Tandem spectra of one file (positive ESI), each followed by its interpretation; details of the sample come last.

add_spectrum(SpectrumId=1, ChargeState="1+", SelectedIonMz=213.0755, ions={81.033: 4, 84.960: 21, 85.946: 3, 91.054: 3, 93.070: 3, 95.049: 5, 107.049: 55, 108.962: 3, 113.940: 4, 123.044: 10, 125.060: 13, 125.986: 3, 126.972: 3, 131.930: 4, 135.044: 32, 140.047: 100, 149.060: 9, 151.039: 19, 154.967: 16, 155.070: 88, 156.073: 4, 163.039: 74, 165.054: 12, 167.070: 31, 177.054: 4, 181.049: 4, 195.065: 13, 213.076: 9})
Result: Likely formula C10H12O5 ([M+H]+, ion C10H13O5+). RT 6.0 min.
Ranked candidates for C10H12O5 [M+H]+: Danielone, COc1cc(C(=O)CO)cc(OC)c1O: 0.34; not listed: 0.66
Peak assignments: 213.076: C10H13O5+ precursor; 195.065: C10H11O4+ (H2O lost); 167.070: C9H11O3+ (CH2O2 lost); 165.054: C9H9O3+ (CH4O2 lost); 163.039: C9H7O3+ (CH6O2 lost); 155.070: C8H11O3+ (C2H2O2 lost); 151.039: C8H7O3+ (C2H6O2 lost); 149.060: C9H9O2+ (CH2O2 + H2O lost); 140.047: C7H8O3+•; 135.044: C8H7O2+ (C2H6O3 lost); 125.060: C7H9O2+ (C3H4O3 lost); 123.044: C7H7O2+ (C3H6O3 lost); 107.049: C7H7O+ (C3H6O4 lost); 95.049: C6H7O+ (C4H6O4 lost)

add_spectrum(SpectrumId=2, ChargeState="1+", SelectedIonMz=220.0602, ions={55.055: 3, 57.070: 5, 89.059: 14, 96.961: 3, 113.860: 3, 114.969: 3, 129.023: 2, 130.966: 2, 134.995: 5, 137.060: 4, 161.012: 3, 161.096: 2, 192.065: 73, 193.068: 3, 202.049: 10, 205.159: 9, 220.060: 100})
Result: Likely formula C11H9NO4 ([M+H]+, ion C11H10NO4+). Class: Quinolines and derivatives. RT 6.1 min.
Ranked candidates for C11H9NO4 [M+H]+: 4-hydroxy-8-methoxyquinoline-2-carboxylic acid, COc1cccc2c(O)cc(C(=O)O)nc12: 0.44; COc1cc(C(=O)O)nc2c(O)cccc12: 0.06; 6-Methoxykynurenic acid, COc1ccc2[nH]c(C(=O)O)cc(=O)c2c1: 0.06; 7-Methoxy-4-oxo-1,4-dihydroquinoline-2-carboxylic acid, COc1ccc2c(=O)cc(C(=O)O)[nH]c2c1: 0.03; not listed: 0.41
Peak assignments: 220.060: C11H10NO4+ precursor; 202.049: C11H8NO3+ (H2O lost); 192.065: C10H10NO3+ (CO lost); 137.060: C8H9O2+ (C3HNO2 lost)

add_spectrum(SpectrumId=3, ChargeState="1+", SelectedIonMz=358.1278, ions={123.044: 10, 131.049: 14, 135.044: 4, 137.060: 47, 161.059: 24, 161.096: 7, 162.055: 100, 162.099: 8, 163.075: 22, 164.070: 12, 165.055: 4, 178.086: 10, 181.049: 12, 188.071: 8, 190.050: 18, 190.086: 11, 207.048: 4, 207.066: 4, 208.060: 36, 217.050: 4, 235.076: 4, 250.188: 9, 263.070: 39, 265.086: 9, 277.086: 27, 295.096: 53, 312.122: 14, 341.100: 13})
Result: Ion formula C19H20NO6+; adduct and structure open. RT 6.1 min.
Peak assignments: 341.100: C19H17O6+ (NH3 lost); 312.122: C18H18NO4+ (CH2O2 lost); 295.096: C18H15O4+ (CH5NO2 lost); 277.086: C18H13O3+ (CH7NO3 lost); 265.086: C17H13O3+ (C2H7NO3 lost); 263.070: C17H11O3+ (C2H9NO3 lost); 235.076: C16H11O2+ (C3H9NO4 lost); 217.050: C12H9O4+ (C7H11NO2 lost); 208.060: C10H10NO4+ (C9H10O2 lost); 190.086: C11H12NO2+ (C8H8O4 lost); 190.050: C10H8NO3+ (C9H12O3 lost); 188.071: C11H10NO2+ (C8H10O4 lost); 181.049: C9H9O4+ (C10H11NO2 lost); 178.086: C10H12NO2+ (C9H8O4 lost); 165.055: C9H9O3+ (C10H11NO3 lost); 164.070: C9H10NO2+ (C10H10O4 lost); 163.075: C10H11O2+ (C9H9NO4 lost); 162.055: C9H8NO2+ (C10H12O4 lost); 161.096: C11H13O+ (C8H7NO5 lost); 161.059: C10H9O2+ (C9H11NO4 lost); 137.060: C8H9O2+; 135.044: C8H7O2+; 131.049: C9H7O+; 123.044: C7H7O2+

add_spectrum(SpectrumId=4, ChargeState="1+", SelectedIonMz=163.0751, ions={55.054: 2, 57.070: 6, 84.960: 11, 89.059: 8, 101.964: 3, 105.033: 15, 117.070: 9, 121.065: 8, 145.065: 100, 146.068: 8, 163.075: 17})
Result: Ion formula C10H11O2+; adduct and structure open. RT 6.1 min.
Peak assignments: 163.075: C10H11O2+ precursor; 145.065: C10H9O+ (H2O lost); 121.065: C8H9O+ (C2H2O lost); 117.070: C9H9+ (CH2O2 lost); 105.033: C7H5O+ (C3H6O lost)

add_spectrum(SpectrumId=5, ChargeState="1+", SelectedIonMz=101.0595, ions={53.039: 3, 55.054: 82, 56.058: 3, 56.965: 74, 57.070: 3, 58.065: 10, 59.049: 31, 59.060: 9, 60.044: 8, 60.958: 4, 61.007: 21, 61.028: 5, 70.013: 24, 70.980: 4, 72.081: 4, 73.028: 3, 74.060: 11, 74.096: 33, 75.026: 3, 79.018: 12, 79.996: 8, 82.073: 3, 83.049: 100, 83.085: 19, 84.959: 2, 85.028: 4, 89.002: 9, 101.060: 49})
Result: Ion formula C5H9O2+; adduct and structure open. May be an in-source fragment. RT 6.1 min.
Peak assignments: 101.060: C5H9O2+ precursor; 83.049: C5H7O+ (H2O lost); 61.028: C2H5O2+ (C3H4 lost); 59.049: C3H7O+ (C2H2O lost); 55.054: C4H7+ (CH2O2 lost)

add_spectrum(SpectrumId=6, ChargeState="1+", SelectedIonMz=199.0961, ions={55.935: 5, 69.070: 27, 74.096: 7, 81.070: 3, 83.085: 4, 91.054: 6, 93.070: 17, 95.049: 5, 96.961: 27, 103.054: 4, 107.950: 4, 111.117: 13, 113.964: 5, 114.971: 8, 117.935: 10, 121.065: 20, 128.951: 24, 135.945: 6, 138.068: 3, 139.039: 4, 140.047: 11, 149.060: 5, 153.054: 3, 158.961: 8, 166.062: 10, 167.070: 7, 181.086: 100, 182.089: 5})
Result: Likely formula C10H14O4 ([M+H]+, ion C10H15O4+). RT 6.1 min.
Peak assignments: 181.086: C10H13O3+ (H2O lost); 167.070: C9H11O3+ (CH4O lost); 149.060: C9H9O2+ (CH6O2 lost); 140.047: C7H8O3+•; 121.065: C8H9O+ (C2H6O3 lost); 111.117: C8H15+ (C2O4 lost); 95.049: C6H7O+ (C4H8O3 lost); 93.070: C7H9+ (C3H6O4 lost); 91.054: C7H7+ (C3H8O4 lost); 69.070: C5H9+ (C5H6O4 lost)

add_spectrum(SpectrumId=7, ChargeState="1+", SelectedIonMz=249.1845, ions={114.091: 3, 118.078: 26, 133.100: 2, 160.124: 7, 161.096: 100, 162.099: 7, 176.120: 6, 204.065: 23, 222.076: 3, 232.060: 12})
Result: Likely formula C16H24O2 ([M+H]+, ion C16H25O2+). Class: Organooxygen compounds. RT 6.1 min.
Peak assignments: 161.096: C11H13O+ (C5H12O lost); 118.078: C9H10+•

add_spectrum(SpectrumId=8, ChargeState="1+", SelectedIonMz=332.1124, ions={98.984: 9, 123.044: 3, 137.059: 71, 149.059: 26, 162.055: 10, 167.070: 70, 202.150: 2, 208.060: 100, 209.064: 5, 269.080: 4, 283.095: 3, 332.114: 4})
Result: Likely formula C17H17NO6 ([M+H]+, ion C17H18NO6+). Class: Isoquinolines and derivatives. RT 6.1 min.
Ranked candidates for C17H17NO6 [M+H]+: O=C(O)C1(Cc2ccc(O)c(O)c2)NCCc2cc(O)c(O)cc21: 0.16; O=C(O)C1Cc2cc(O)c(O)cc2C(Cc2ccc(O)c(O)c2)N1 (in silico): 0.16; not listed: 0.68
Peak assignments: 332.114: C17H18NO6+ precursor; 208.060: C10H10NO4+ (C7H8O2 lost); 167.070: C9H11O3+ (C8H7NO3 lost); 162.055: C9H8NO2+ (C8H10O4 lost); 149.059: C9H9O2+ (C8H9NO4 lost); 137.059: C8H9O2+ (C9H9NO4 lost)

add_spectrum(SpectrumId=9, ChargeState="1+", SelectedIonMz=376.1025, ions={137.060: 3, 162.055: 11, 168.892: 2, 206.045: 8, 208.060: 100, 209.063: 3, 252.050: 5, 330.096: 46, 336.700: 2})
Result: Ion formula C18H18NO8+; adduct and structure open. RT 6.2 min.
Peak assignments: 330.096: C17H16NO6+ (CH2O2 lost); 252.050: C11H10NO6+ (C7H8O2 lost); 208.060: C10H10NO4+ (C8H8O4 lost); 206.045: C10H8NO4+ (C8H10O4 lost); 162.055: C9H8NO2+

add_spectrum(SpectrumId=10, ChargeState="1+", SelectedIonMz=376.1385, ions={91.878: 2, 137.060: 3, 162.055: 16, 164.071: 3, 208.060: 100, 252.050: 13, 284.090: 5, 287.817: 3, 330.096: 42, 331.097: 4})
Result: Likely formula C19H21NO7 ([M+H]+, ion C19H22NO7+). RT 6.2 min.
Ranked candidates for C19H21NO7 [M+H]+: COc1cc(C2NC(C(=O)O)Cc3cc(O)c(O)cc32)cc(OC)c1OC (in silico): 0.10; not listed: 0.90
Peak assignments: 330.096: C17H16NO6+ (C2H6O lost); 284.090: C16H14NO4+ (C3H8O3 lost); 252.050: C11H10NO6+ (C8H12O lost); 208.060: C10H10NO4+ (C9H12O3 lost); 162.055: C9H8NO2+

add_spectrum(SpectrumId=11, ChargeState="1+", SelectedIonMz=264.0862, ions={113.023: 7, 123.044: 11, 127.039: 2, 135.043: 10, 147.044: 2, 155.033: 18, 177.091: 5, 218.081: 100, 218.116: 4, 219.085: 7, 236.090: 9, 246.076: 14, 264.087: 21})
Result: Likely formula C13H13NO5 ([M+H]+, ion C13H14NO5+). RT 6.2 min.
Peak assignments: 264.087: C13H14NO5+ precursor; 246.076: C13H12NO4+ (H2O lost); 236.090: C12H14NO4+ (CO lost); 218.081: C12H12NO3+ (CH2O2 lost); 177.091: C11H13O2+ (C2HNO3 lost); 155.033: C7H7O4+ (C6H7NO lost); 135.043: C8H7O2+ (C5H7NO3 lost); 123.044: C7H7O2+ (C6H7NO3 lost); 113.023: C5H5O3+ (C8H9NO2 lost)

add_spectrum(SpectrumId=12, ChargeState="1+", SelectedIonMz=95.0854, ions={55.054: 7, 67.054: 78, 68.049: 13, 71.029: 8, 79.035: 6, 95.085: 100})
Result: Ion formula C7H11+; adduct and structure open. RT 6.2 min.
Peak assignments: 95.085: C7H11+ precursor; 67.054: C5H7+ (C2H4 lost); 55.054: C4H7+ (C3H4 lost)

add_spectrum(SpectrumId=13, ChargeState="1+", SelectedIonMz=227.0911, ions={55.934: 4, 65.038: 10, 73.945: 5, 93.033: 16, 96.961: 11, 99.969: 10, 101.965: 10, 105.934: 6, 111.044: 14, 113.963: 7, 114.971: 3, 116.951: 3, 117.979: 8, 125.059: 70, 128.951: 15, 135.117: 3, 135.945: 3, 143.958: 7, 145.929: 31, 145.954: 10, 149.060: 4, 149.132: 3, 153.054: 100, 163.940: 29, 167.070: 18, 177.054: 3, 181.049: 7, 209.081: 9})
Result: Likely formula C11H14O5 ([M+H]+, ion C11H15O5+). RT 6.2 min.
Peak assignments: 209.081: C11H13O4+ (H2O lost); 181.049: C9H9O4+ (C2H6O lost); 167.070: C9H11O3+ (C2H4O2 lost); 153.054: C8H9O3+ (C3H6O2 lost); 125.059: C7H9O2+ (C4H6O3 lost); 111.044: C6H7O2+ (C5H8O3 lost); 93.033: C6H5O+ (C5H10O4 lost); 65.038: C5H5+ (C6H10O5 lost)

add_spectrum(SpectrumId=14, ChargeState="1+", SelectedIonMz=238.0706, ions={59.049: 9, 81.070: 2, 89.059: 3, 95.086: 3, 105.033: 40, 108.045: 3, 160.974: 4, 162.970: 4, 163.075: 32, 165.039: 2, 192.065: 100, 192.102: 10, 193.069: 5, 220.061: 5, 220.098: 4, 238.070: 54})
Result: Likely formula C11H11NO5 ([M+H]+, ion C11H12NO5+). RT 6.2 min.
Peak assignments: 238.070: C11H12NO5+ precursor; 220.061: C11H10NO4+ (H2O lost); 192.065: C10H10NO3+ (CH2O2 lost); 163.075: C10H11O2+ (CHNO3 lost); 105.033: C7H5O+ (C4H7NO4 lost); 59.049: C3H7O+ (C8H5NO4 lost)

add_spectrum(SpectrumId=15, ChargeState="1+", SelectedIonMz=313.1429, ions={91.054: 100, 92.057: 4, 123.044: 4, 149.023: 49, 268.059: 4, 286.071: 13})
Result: Benzyl butyl phthalate, CCCCOC(=O)c1ccccc1C(=O)OCc1ccccc1 or a close isomer (C19H20O4, [M+H]+). Class: Benzene and substituted derivatives. RT 6.2 min.
Ranked candidates for C19H20O4 [M+H]+: Benzyl butyl phthalate, CCCCOC(=O)c1ccccc1C(=O)OCc1ccccc1: 0.48; not listed: 0.52
Peak assignments: 149.023: C8H5O3+ (C11H16O lost); 91.054: C7H7+

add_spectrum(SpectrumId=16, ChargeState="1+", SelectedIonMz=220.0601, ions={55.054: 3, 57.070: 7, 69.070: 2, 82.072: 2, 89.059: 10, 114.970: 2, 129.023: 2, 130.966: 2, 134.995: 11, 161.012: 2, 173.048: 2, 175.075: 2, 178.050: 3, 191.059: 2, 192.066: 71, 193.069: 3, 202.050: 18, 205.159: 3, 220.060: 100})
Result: Likely formula C11H9NO4 ([M+H]+, ion C11H10NO4+). Class: Quinolines and derivatives. RT 6.2 min.
Ranked candidates for C11H9NO4 [M+H]+: 4-hydroxy-8-methoxyquinoline-2-carboxylic acid, COc1cccc2c(O)cc(C(=O)O)nc12: 0.44; COc1cc(C(=O)O)nc2c(O)cccc12: 0.06; 6-Methoxykynurenic acid, COc1ccc2[nH]c(C(=O)O)cc(=O)c2c1: 0.06; 7-Methoxy-4-oxo-1,4-dihydroquinoline-2-carboxylic acid, COc1ccc2c(=O)cc(C(=O)O)[nH]c2c1: 0.03; not listed: 0.41
Peak assignments: 220.060: C11H10NO4+ precursor; 202.050: C11H8NO3+ (H2O lost); 192.066: C10H10NO3+ (CO lost); 178.050: C9H8NO3+ (C2H2O lost)

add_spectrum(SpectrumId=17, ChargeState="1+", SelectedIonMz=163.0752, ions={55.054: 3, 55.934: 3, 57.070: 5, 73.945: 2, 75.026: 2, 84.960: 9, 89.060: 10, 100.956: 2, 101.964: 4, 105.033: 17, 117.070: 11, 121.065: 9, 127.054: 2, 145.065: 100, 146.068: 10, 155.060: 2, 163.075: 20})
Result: Ion formula C10H11O2+; adduct and structure open. RT 6.3 min.
Peak assignments: 163.075: C10H11O2+ precursor; 145.065: C10H9O+ (H2O lost); 121.065: C8H9O+ (C2H2O lost); 117.070: C9H9+ (CH2O2 lost); 105.033: C7H5O+ (C3H6O lost)

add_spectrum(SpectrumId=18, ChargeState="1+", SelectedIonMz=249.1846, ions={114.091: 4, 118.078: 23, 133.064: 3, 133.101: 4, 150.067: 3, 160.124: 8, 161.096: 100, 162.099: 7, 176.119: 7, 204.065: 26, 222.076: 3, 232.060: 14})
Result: Likely formula C16H24O2 ([M+H]+, ion C16H25O2+). Class: Organooxygen compounds. RT 6.3 min.
Peak assignments: 161.096: C11H13O+ (C5H12O lost); 118.078: C9H10+•

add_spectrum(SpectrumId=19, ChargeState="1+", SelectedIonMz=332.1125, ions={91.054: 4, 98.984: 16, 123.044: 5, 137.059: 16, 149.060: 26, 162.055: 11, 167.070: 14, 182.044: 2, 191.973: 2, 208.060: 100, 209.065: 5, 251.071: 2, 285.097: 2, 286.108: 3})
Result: Likely formula C17H17NO6 ([M+H]+, ion C17H18NO6+). Class: Isoquinolines and derivatives. RT 6.3 min.
Ranked candidates for C17H17NO6 [M+H]+: O=C(O)C1(Cc2ccc(O)c(O)c2)NCCc2cc(O)c(O)cc21: 0.16; O=C(O)C1Cc2cc(O)c(O)cc2C(Cc2ccc(O)c(O)c2)N1 (in silico): 0.16; not listed: 0.68
Peak assignments: 208.060: C10H10NO4+ (C7H8O2 lost); 167.070: C9H11O3+ (C8H7NO3 lost); 162.055: C9H8NO2+ (C8H10O4 lost); 149.060: C9H9O2+ (C8H9NO4 lost); 137.059: C8H9O2+ (C9H9NO4 lost); 123.044: C7H7O2+

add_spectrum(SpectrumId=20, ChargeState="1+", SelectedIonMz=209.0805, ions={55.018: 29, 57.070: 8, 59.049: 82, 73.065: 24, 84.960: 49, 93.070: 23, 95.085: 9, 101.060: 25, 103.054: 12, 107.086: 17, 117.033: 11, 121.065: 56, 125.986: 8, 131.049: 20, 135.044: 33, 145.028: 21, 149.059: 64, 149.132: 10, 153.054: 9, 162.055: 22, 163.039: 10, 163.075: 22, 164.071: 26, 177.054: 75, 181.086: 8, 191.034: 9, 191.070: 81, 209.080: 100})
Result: Ion formula C11H13O4+; adduct and structure open. RT 6.4 min.
Peak assignments: 209.080: C11H13O4+ precursor; 191.070: C11H11O3+ (H2O lost); 181.086: C10H13O3+ (CO lost); 177.054: C10H9O3+ (CH4O lost); 163.075: C10H11O2+ (CH2O2 lost); 163.039: C9H7O3+ (C2H6O lost); 153.054: C8H9O3+ (C3H4O lost); 149.059: C9H9O2+ (C2H4O2 lost); 145.028: C9H5O2+ (C2H8O2 lost); 135.044: C8H7O2+ (C3H6O2 lost); 131.049: C9H7O+ (C2H6O3 lost); 121.065: C8H9O+ (C3H4O3 lost); 117.033: C8H5O+ (C3H8O3 lost); 107.086: C8H11+ (C3H2O4 lost); 103.054: C8H7+ (C3H6O4 lost); 101.060: C5H9O2+ (C6H4O2 lost); 95.085: C7H11+ (C4H2O4 lost); 93.070: C7H9+ (C4H4O4 lost); 73.065: C4H9O+ (C7H4O3 lost); 59.049: C3H7O+ (C8H6O3 lost); 57.070: C4H9+ (C7H4O4 lost); 55.018: C3H3O+ (C8H10O3 lost)

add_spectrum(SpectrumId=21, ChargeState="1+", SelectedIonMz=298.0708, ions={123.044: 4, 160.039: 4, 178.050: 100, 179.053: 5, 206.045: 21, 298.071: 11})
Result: Likely formula C16H11NO5 ([M+H]+, ion C16H12NO5+). RT 6.4 min.
Ranked candidates for C16H11NO5 [M+H]+: O=C(c1ccc(O)c(O)c1)c1nccc2cc(O)c(O)cc12: 0.43; N#CC(=Cc1ccc(O)c(O)c1)C(=O)c1ccc(O)c(O)c1: 0.19; not listed: 0.38
Peak assignments: 298.071: C16H12NO5+ precursor; 206.045: C10H8NO4+ (C6H4O lost); 178.050: C9H8NO3+ (C7H4O2 lost); 160.039: C9H6NO2+ (C7H6O3 lost)

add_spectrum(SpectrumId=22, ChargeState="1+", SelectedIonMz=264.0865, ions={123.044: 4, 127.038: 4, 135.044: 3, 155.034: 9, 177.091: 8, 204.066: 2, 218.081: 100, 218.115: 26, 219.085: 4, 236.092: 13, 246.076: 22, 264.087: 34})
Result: Likely formula C13H13NO5 ([M+H]+, ion C13H14NO5+). RT 6.4 min.
Peak assignments: 264.087: C13H14NO5+ precursor; 246.076: C13H12NO4+ (H2O lost); 236.092: C12H14NO4+ (CO lost); 218.081: C12H12NO3+ (CH2O2 lost); 177.091: C11H13O2+ (C2HNO3 lost); 155.034: C7H7O4+ (C6H7NO lost)

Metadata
Listed for the study as a whole: Bacteria, Fungi
Acquired on: Q Exactive Plus
Preparation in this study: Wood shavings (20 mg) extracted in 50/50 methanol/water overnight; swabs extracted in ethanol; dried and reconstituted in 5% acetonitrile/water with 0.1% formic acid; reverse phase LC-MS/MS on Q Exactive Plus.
Sample metadata: method: reverse phase LC-MS/MS, Q Exactive Plus; extract: 50% methanol soak; material: wood shavings extract
Study: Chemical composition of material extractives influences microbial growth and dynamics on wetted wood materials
Tags: metabolomics, built environment, wood
Accession: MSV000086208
